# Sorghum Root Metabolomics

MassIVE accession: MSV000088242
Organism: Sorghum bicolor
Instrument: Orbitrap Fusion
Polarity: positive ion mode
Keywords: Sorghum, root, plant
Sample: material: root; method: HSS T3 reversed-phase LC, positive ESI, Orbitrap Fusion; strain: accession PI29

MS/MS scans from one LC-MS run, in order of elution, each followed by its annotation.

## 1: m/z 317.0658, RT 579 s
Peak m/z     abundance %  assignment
137.0229     100          C7H5O3+
203.0335     27           C11H7O4+
229.0492     26           C13H9O4+
257.0443     25           C14H9O5+
201.0543     10           C12H9O3+
211.0387     10           C13H7O3+
243.0651     9            C14H11O4+
247.0598     9            C13H11O5+
215.0335     9            C12H7O4+
183.0436     8            C12H7O2+
173.0594     7            C11H9O2+
271.0600     7            C15H11O5+
221.0439     6            C11H9O5+
228.0413     6
239.0334     5
275.0547     5            C14H11O6+
227.0335     5            C13H7O4+
151.0385     4            C8H7O3+
147.0435     4            C9H7O2+
-> Ion formula C16H13O7+; adduct and structure open. (p = 1.00)

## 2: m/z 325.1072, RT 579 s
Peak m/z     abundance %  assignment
292.0730     100          C18H12O4+•
133.0280     96           C8H5O2+
265.0859     78           C17H13O3+
233.0596     77           C16H9O2+
205.0645     67           C15H9O+
201.0544     62           C12H9O3+
250.0623     61           C16H10O3+•
293.0809     52           C18H13O4+
137.0593     44           C8H9O2+
278.0571     43           C17H10O4+•
237.0908     43           C16H13O2+
307.0967     33
119.0486     28           C8H7O+
150.0672     28           C9H10O2+•
222.0674     27           C15H10O2+•
173.0595     25           C11H9O2+
264.0778     25           C17H12O3+•
147.0437     25           C9H7O2+
247.0754     24           C17H11O2+
149.0595     21           C9H9O2+
234.0668     20           C16H10O2+•
186.0307     18           C11H6O3+•
219.0798     16           C16H11O+
249.0546     16           C16H9O3+
295.0594     15           C17H11O5+
277.0499     14
261.0551     14
91.0537      14           C7H7+
-> Ion formula C19H17O5+; adduct and structure open. (p = 1.00)

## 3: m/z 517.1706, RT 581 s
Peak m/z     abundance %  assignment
269.0809     100          C16H13O4+
201.0546     70           C12H9O3+
305.0807     14           C19H13O4+
325.1074     9
337.1074     8
137.0597     8            C8H9O2+
202.0601     7
175.0390     7            C10H7O3+
307.0968     7
277.0862     6
293.0812     6
355.1180     5
177.0545     5            C10H9O3+
-> Ion formula C26H29O11+; adduct and structure open. (p = 0.96)

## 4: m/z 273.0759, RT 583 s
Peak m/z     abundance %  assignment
195.0289     100          C9H7O5+
137.0231     37           C7H5O3+
105.0331     25           C7H5O+
-> C15H13O5+; most likely C15H12O5 as [M+H]+. No structure assigned. (p = 1.00).
Possible structures for C15H12O5 [M+H]+ (probability): 18% 2-(4-benzoyl-3-hydroxyphenoxy)acetic acid, O=C(O)COc1ccc(C(=O)c2ccccc2)c(O)c1 (in silico); 11% 1-(2-benzoyl-3,5-dihydroxyphenyl)-2-hydroxyethanone, O=C(CO)c1cc(O)cc(O)c1C(=O)c1ccccc1; 71% something else

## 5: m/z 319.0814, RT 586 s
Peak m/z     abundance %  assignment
153.0179     100          C7H5O4+
273.1481     31
245.0443     14           C13H9O5+
301.1409     6
193.0493     6            C10H9O4+
135.1171     6
151.0387     5            C8H7O3+
301.0703     5            C16H13O6+
161.0231     4            C9H5O3+
-> C16H15O7+; most likely C16H14O7 as [M+H]+. No structure assigned. (p = 0.93).
Possible structures for C16H14O7 [M+H]+ (probability): 21% COC1(O)C=CC(=C2CC(=O)c3c(O)cc(O)cc3O2)C=C1O; 4% COC1(c2ccc(O)c(O)c2)CC(=O)c2c(O)cc(O)cc2O1 (in silico); 75% something else

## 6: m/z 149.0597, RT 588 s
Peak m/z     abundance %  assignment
95.0487      100          C6H7O+
91.0538      88           C7H7+
93.0695      74           C7H9+
105.0444     28
121.0644     26           C8H9O+
103.0538     16           C8H7+
-> Ion formula C9H9O2+; adduct and structure open. (p = 1.00)

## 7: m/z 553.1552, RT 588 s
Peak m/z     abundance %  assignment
153.0542     100          C8H9O3+
169.0490     39           C8H9O4+
165.0544     23           C9H9O3+
287.0907     19           C16H15O5+
149.0593     16           C9H9O2+
305.7469     8
272.8270     7
269.0790     6            C16H13O4+
313.1202     6
240.1428     6
137.0593     6            C8H9O2+
367.8186     5
-> C25H29O14+; most likely C25H28O14 as [M+H]+. No structure assigned. (p = 0.90)

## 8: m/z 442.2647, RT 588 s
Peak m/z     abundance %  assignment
85.0280      100          C4H5O2+
129.0542     51           C6H9O3+
127.0385     12           C6H7O3+
145.0492     11           C6H9O4+
83.0488      9            C5H7O+
147.0650     8            C6H11O4+
97.0281      8            C5H5O2+
111.0436     7            C6H7O2+
-> C19H40NO10+; most likely C19H36O10 as [M+NH4]+. No structure assigned. (p = 0.99)
